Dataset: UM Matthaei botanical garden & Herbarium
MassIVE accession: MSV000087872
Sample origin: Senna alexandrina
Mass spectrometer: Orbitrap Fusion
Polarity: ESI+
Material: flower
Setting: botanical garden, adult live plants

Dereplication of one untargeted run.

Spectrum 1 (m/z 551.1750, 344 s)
High, over 40% | 257.080 [C15H13O4+] / 389.122 [C20H21O8+]
Mid, 10 to 40% | 73.029 [C3H5O2+] / 281.080 [C17H13O4+] / 289.070 [C15H13O6+]
Low, up to 10% | 57.034 [C3H5O+] / 85.029 [C4H5O2+] / 97.029 / 115.039 [C5H7O3+] / 127.039 / 145.049 / 255.065 / 271.060 [C15H11O5+] / 323.091 / 335.090 / 345.133 [C19H21O6+] / 353.102 / 371.113
Interpretation: Ion C26H31O13+, likely [M+H]+ of C26H30O13; structure open. Likely class: Flavonoids. Confidence 0.95.
Candidates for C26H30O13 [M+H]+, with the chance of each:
O=C1CC(c2ccccc2)Oc2cc(OC3OC(COC4OCC(O)C(O)C4O)C(O)C(O)C3O)cc(O)c21 (in silico), p=0.13
O=C1CC(c2ccccc2)Oc2cc(OC3OC(CO)C(O)C(O)C3OC3OCC(O)C(O)C3O)cc(O)c21, p=0.06
not listed, p=0.81

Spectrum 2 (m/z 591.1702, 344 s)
High, over 40% | 313.070 [C17H13O6+] / 409.091 [C22H17O8+] / 427.101 [C22H19O9+] / 445.112 [C22H21O10+]
Mid, 10 to 40% | 71.050 [C4H7O+] / 85.029 [C4H5O2+] / 343.081 [C18H15O7+] / 381.096 [C21H17O7+]
Low, up to 10% | 129.054 [C6H9O3+] / 301.070 [C16H13O6+] / 325.069 / 339.085 [C19H15O6+] / 341.065 [C18H13O7+] / 353.102 [C20H17O6+] / 367.079 / 383.073 / 393.096 / 399.105
Interpretation: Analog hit: a known compound | CC1OC(c2c(O)cc3oc(-c4ccc(O)cc4)cc(=O)c3c2O)C(OC2OC(C)C(O)C(O)C2O)C(O)C1=O | [M+H]+ | delta +30.0106 | +CH2O. That gives C28H30O14 ([M+H]+). Treat the relationship as a lead only.

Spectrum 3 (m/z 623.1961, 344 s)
High, over 40% | 409.091 / 427.102 [C22H19O9+] / 445.112 [C22H21O10+]
Mid, 10 to 40% | 71.050 [C4H7O+] / 85.029 [C4H5O2+] / 313.070 [C17H13O6+] / 343.080 [C18H15O7+] / 381.096 [C21H17O7+]
Low, up to 10% | 129.054 [C6H9O3+] / 301.070 [C16H13O6+] / 325.070 [C18H13O6+] / 329.063 / 341.065 [C18H13O7+] / 353.101 [C20H17O6+] / 367.080 / 383.076 [C20H15O8+] / 399.106 [C21H19O8+] / 477.138
Interpretation: Ion C29H35O15+, likely [M+H]+ of C29H34O15; structure open. Likely class: Flavonoids. Confidence 0.94.

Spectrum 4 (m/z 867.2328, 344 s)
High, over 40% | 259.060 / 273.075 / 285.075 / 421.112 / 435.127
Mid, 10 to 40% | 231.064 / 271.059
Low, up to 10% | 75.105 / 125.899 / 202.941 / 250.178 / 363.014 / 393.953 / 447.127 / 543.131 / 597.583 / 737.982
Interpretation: Unassigned.

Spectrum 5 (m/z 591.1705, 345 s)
High, over 40% | 313.070 [C17H13O6+] / 409.090 / 427.102 [C22H19O9+] / 445.112 [C22H21O10+]
Mid, 10 to 40% | 71.050 [C4H7O+] / 85.029 [C4H5O2+] / 129.054 [C6H9O3+] / 343.081 [C18H15O7+] / 367.079 / 381.096 [C21H17O7+] / 383.076 [C20H15O8+]
Low, up to 10% | 301.071 [C16H13O6+] / 301.108 [C17H17O5+] / 325.071 [C18H13O6+] / 341.065 [C18H13O7+] / 353.102 [C20H17O6+] / 393.097 [C22H17O7+] / 399.108 [C21H19O8+]
Interpretation: Ion C28H31O14+, likely [M+H]+ of C28H30O14; structure open. Likely class: Flavonoids. Confidence 0.92.
Candidates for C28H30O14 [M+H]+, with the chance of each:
COc1cc(-c2cc(=O)c3c(O)c(C4OC(C)C(O)C(=O)C4OC4OC(C)C(O)C(O)C4O)c(O)cc3o2)ccc1O (in silico), p=0.12
not listed, p=0.88

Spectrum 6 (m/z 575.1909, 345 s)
High, over 40% | 288.098 [C16H16O5+•] / 575.190 [C32H31O10+ (precursor)]
Mid, 10 to 40% | 269.080 [C16H13O4+] / 557.181 [C32H29O9+ (loss of H2O)]
Low, up to 10% | 81.070 / 233.081 / 241.086 / 245.080 [C14H13O4+] / 246.087 / 259.096 / 270.088 [C16H14O4+•] / 287.091 / 501.161 / 505.650 / 515.170 [C30H27O8+ (loss of C2H4O2)] / 529.189 [C31H29O8+ (loss of CH2O2)] / 533.180 [C30H29O9+ (loss of C2H2O)] / 539.167
Interpretation: Composition C32H31O10+; not identified further. Confidence 0.99.

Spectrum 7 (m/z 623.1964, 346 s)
High, over 40% | 409.091 / 427.101 [C22H19O9+] / 445.112 [C22H21O10+]
Mid, 10 to 40% | 71.050 [C4H7O+] / 85.029 [C4H5O2+] / 313.070 [C17H13O6+] / 341.065 [C18H13O7+] / 343.079 / 353.100 / 381.096 [C21H17O7+]
Low, up to 10% | 61.016 / 80.017 / 301.071 [C16H13O6+] / 321.314 / 329.064 / 399.108 [C21H19O8+] / 409.143 [C27H21O4+] / 561.133
Interpretation: Ion C29H35O15+, likely [M+H]+ of C29H34O15; structure open. Confidence 0.93.

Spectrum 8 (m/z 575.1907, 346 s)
High, over 40% | 288.099 [C16H16O5+•] / 575.190 [C32H31O10+ (precursor)]
Mid, 10 to 40% | 269.080 [C16H13O4+] / 557.182 [C32H29O9+ (loss of H2O)]
Low, up to 10% | 57.071 / 81.070 / 95.086 [C7H11+] / 157.111 / 166.084 / 183.852 / 241.084 / 245.079 / 270.088 [C16H14O4+•] / 271.059 / 515.170 [C30H27O8+ (loss of C2H4O2)] / 529.151 [C30H25O9+ (loss of C2H6O)] / 533.182 [C30H29O9+ (loss of C2H2O)] / 539.132
Interpretation: Composition C32H31O10+; not identified further. Confidence 0.99.

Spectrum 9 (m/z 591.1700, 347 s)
High, over 40% | 313.070 [C17H13O6+] / 409.091 [C22H17O8+] / 427.101 [C22H19O9+] / 445.112 [C22H21O10+]
Mid, 10 to 40% | 71.050 [C4H7O+] / 85.029 [C4H5O2+] / 233.080 / 343.080 [C18H15O7+] / 381.095 / 383.075 [C20H15O8+] / 393.096 [C22H17O7+]
Low, up to 10% | 129.055 [C6H9O3+] / 285.074 / 301.068 / 327.084 / 341.066 [C18H13O7+] / 367.082 [C20H15O7+] / 399.106 [C21H19O8+]
Interpretation: Ion C28H31O14+, likely [M+H]+ of C28H30O14; structure open. Confidence 0.91.
Candidates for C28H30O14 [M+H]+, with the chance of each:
COc1cc(-c2cc(=O)c3c(O)c(C4OC(C)C(O)C(=O)C4OC4OC(C)C(O)C(O)C4O)c(O)cc3o2)ccc1O (in silico), p=0.12
not listed, p=0.88

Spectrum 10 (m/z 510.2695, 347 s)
High, over 40% | 313.179 [C20H25O3+]
Mid, 10 to 40% | 119.085 [C9H11+] / 167.106 [C10H15O2+] / 249.163 [C19H21+] / 267.174 [C19H23O+] / 295.169 / 331.190 [C20H27O4+]
Low, up to 10% | 85.029 / 145.065 [C10H9O+] / 159.080 / 239.179 / 285.184
Interpretation: Ion C26H40NO9+, likely [M+NH4]+ of C26H36O9; structure open. Confidence 0.98.

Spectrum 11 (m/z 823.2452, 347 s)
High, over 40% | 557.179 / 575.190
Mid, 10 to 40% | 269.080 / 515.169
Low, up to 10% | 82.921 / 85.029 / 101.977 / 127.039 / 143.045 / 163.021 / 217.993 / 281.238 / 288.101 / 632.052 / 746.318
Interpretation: Not annotated.

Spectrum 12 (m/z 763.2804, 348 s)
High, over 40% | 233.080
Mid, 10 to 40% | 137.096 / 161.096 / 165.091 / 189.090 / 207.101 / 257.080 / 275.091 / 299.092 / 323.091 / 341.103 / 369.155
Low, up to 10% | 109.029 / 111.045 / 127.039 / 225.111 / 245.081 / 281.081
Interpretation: No annotation.

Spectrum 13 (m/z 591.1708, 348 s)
High, over 40% | 313.071 [C17H13O6+] / 409.090 [C22H17O8+] / 427.101 [C22H19O9+] / 445.112 [C22H21O10+]
Mid, 10 to 40% | 71.050 [C4H7O+] / 85.029 [C4H5O2+] / 155.070 [C8H11O3+] / 233.079 / 341.067 [C18H13O7+] / 343.080 [C18H15O7+] / 367.081 [C20H15O7+] / 381.093 / 383.076 [C20H15O8+] / 393.097 [C22H17O7+] / 411.106 [C22H19O8+]
Low, up to 10% | 129.054 [C6H9O3+] / 399.108 [C21H19O8+] / 529.148
Interpretation: Ion C28H31O14+, likely [M+H]+ of C28H30O14; structure open. Likely class: Flavonoids. Confidence 0.90.
Candidates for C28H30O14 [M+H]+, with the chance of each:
COc1cc(-c2cc(=O)c3c(O)c(C4OC(C)C(O)C(=O)C4OC4OC(C)C(O)C(O)C4O)c(O)cc3o2)ccc1O (in silico), p=0.12
not listed, p=0.88

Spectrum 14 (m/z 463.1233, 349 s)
High, over 40% | 313.070 [C17H13O6+] / 343.080 [C18H15O7+] / 367.080 [C20H15O7+ (loss of C2H8O4)] / 409.091 [C22H17O8+ (loss of 3 H2O)] / 427.101 [C22H19O9+ (loss of 2 H2O)]
Mid, 10 to 40% | 301.070 [C16H13O6+] / 327.085 / 353.100 / 379.080 [C21H15O7+ (loss of CH8O4)] / 389.103 / 391.081 [C22H15O7+ (loss of H8O4)] / 397.090 [C21H17O8+ (loss of CH6O3)] / 445.113 [C22H21O10+ (loss of H2O)] / 463.122 [C22H23O11+ (precursor)]
Low, up to 10% | 214.083 / 215.087 / 325.069 / 381.094
Interpretation: Composition C22H23O11+; not identified further. Likely class: Flavonoids. Confidence 1.00.

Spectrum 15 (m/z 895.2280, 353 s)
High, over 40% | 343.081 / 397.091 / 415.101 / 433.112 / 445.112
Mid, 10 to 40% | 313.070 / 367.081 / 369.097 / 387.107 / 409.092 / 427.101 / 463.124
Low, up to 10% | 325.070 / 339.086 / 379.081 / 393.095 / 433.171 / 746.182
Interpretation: No confident match or formula.

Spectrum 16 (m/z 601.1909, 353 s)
High, over 40% | 339.122 [C20H19O5+]
Mid, 10 to 40% | 233.080 [C13H13O4+] / 439.138 [C24H23O8+] / 501.175 [C26H29O10+] / 601.191 [C30H33O13+ (precursor)]
Low, up to 10% | 101.024 / 175.038 / 207.065 [C11H11O4+] / 225.075 / 231.065 [C13H11O4+] / 235.059 / 253.070 [C12H13O6+] / 324.098 / 365.101
Interpretation: Formula C30H32O13 ([M+H]+), rings plus double bonds: 15. No structure assigned.

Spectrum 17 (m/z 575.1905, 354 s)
High, over 40% | 288.099 [C16H16O5+•] / 575.190 [C32H31O10+ (precursor)]
Mid, 10 to 40% | 269.080 [C16H13O4+] / 270.088 [C16H14O4+•] / 557.180 [C32H29O9+ (loss of H2O)]
Low, up to 10% | 241.086 / 245.080 / 259.096 [C15H15O4+] / 515.169 [C30H27O8+ (loss of C2H4O2)] / 529.186 [C31H29O8+ (loss of CH2O2)] / 533.180 [C30H29O9+ (loss of C2H2O)] / 539.170 [C32H27O8+ (loss of 2 H2O)]
Interpretation: Composition C32H31O10+; not identified further. Confidence 0.99.

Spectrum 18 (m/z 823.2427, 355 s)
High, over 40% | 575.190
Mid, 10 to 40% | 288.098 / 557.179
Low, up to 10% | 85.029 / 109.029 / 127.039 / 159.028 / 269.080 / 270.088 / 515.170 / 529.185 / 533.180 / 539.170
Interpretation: No confident match or formula.

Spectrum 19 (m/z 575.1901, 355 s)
High, over 40% | 288.099 [C16H16O5+•] / 575.190 [C32H31O10+ (precursor)]
Mid, 10 to 40% | 269.080 [C16H13O4+] / 557.179 [C32H29O9+ (loss of H2O)]
Low, up to 10% | 241.085 / 245.081 / 246.088 / 259.096 / 270.088 [C16H14O4+•] / 515.166 / 529.186 [C31H29O8+ (loss of CH2O2)] / 533.179 [C30H29O9+ (loss of C2H2O)] / 539.169 [C32H27O8+ (loss of 2 H2O)]
Interpretation: Composition C32H31O10+; not identified further. Confidence 0.99.

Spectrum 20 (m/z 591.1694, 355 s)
High, over 40% | 393.096 [C22H17O7+] / 411.106 [C22H19O8+]
Mid, 10 to 40% | 313.070 [C17H13O6+] / 327.085 [C18H15O6+] / 367.080 [C20H15O7+] / 429.117 [C22H21O9+]
Low, up to 10% | 85.029 / 301.070 / 337.068 / 341.102 / 351.085 / 355.081 / 365.102 [C21H17O6+] / 369.096 / 409.092 / 427.101 [C22H19O9+] / 445.112 / 573.142
Interpretation: Composition C28H31O14+; not identified further. Likely class: Flavonoids. Confidence 1.00.

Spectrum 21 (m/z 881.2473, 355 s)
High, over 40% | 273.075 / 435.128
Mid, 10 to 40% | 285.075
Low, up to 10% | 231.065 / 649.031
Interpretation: Unknown.

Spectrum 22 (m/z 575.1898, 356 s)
High, over 40% | 288.099 [C16H16O5+•] / 575.190 [C32H31O10+ (precursor)]
Mid, 10 to 40% | 269.080 [C16H13O4+] / 270.088 [C16H14O4+•] / 557.180 [C32H29O9+ (loss of H2O)]
Low, up to 10% | 120.906 / 235.095 / 241.085 / 245.081 / 259.096 / 297.883 / 376.243 / 452.165 / 515.171 [C30H27O8+ (loss of C2H4O2)] / 526.167 / 529.189 [C31H29O8+ (loss of CH2O2)] / 533.182 [C30H29O9+ (loss of C2H2O)] / 539.165
Interpretation: Composition C32H31O10+; not identified further. Confidence 0.99.

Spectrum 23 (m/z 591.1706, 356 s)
High, over 40% | 393.096 [C22H17O7+] / 411.106 [C22H19O8+] / 427.102 [C22H19O9+]
Mid, 10 to 40% | 71.050 [C4H7O+] / 313.070 [C17H13O6+] / 327.087 [C18H15O6+] / 367.080 [C20H15O7+] / 409.091 [C22H17O8+] / 429.116 [C22H21O9+] / 445.112 [C22H21O10+]
Low, up to 10% | 85.029 [C4H5O2+] / 341.067 [C18H13O7+] / 343.082 [C18H15O7+] / 365.102 [C21H17O6+] / 381.097 [C21H17O7+] / 383.074 / 531.125 / 573.139
Interpretation: Ion C28H31O14+, likely [M+H]+ of C28H30O14; structure open. Likely class: Flavonoids. Confidence 0.83.

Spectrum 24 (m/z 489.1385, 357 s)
High, over 40% | 327.122 [C19H19O5+]
Mid, 10 to 40% | 231.065 [C13H11O4+] / 285.075 [C16H13O5+] / 339.086 [C19H15O6+] / 369.096 [C20H17O7+] / 393.096 [C22H17O7+ (loss of C2H8O4)] / 435.107 [C24H19O8+ (loss of 3 H2O)]
Low, up to 10% | 351.084 / 365.102 / 379.117 / 405.097 [C23H17O7+ (loss of CH8O4)] / 407.112 / 417.097 / 423.107 [C23H19O8+ (loss of CH6O3)] / 453.117 [C24H21O9+ (loss of 2 H2O)] / 471.127
Interpretation: Ion C24H25O11+, likely [M+H]+ of C24H24O11; structure open. Confidence 0.79.

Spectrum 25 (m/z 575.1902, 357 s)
High, over 40% | 288.099 [C16H16O5+•] / 575.190 [C32H31O10+ (precursor)]
Mid, 10 to 40% | 269.080 [C16H13O4+] / 270.088 [C16H14O4+•] / 557.180 [C32H29O9+ (loss of H2O)]
Low, up to 10% | 241.086 / 245.080 / 259.096 [C15H15O4+] / 515.171 [C30H27O8+ (loss of C2H4O2)] / 529.186 [C31H29O8+ (loss of CH2O2)] / 533.179 [C30H29O9+ (loss of C2H2O)] / 539.167
Interpretation: Composition C32H31O10+; not identified further. Confidence 0.99.

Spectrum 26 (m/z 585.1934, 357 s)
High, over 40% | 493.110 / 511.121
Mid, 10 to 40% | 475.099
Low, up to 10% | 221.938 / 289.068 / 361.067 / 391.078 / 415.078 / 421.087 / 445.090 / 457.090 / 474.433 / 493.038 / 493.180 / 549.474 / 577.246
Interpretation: Unassigned.

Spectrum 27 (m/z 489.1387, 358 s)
High, over 40% | 327.122 [C19H19O5+]
Mid, 10 to 40% | 231.065 [C13H11O4+] / 285.075 [C16H13O5+]
Low, up to 10% | 339.086 [C19H15O6+] / 369.096 / 393.096 [C22H17O7+ (loss of C2H8O4)] / 405.096 / 423.107 / 435.107 / 453.117
Interpretation: Ion C24H25O11+, likely [M+H]+ of C24H24O11; structure open. Confidence 0.79.

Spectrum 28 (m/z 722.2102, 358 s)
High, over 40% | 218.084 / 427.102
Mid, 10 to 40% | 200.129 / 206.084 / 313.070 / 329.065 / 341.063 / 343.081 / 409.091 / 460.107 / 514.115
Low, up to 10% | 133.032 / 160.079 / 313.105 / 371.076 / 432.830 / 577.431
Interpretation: Unassigned.

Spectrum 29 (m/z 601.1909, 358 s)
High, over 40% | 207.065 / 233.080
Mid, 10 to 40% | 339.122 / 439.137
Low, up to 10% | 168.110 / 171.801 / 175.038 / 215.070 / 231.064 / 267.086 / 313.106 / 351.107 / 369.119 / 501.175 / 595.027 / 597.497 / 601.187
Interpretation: Unassigned.
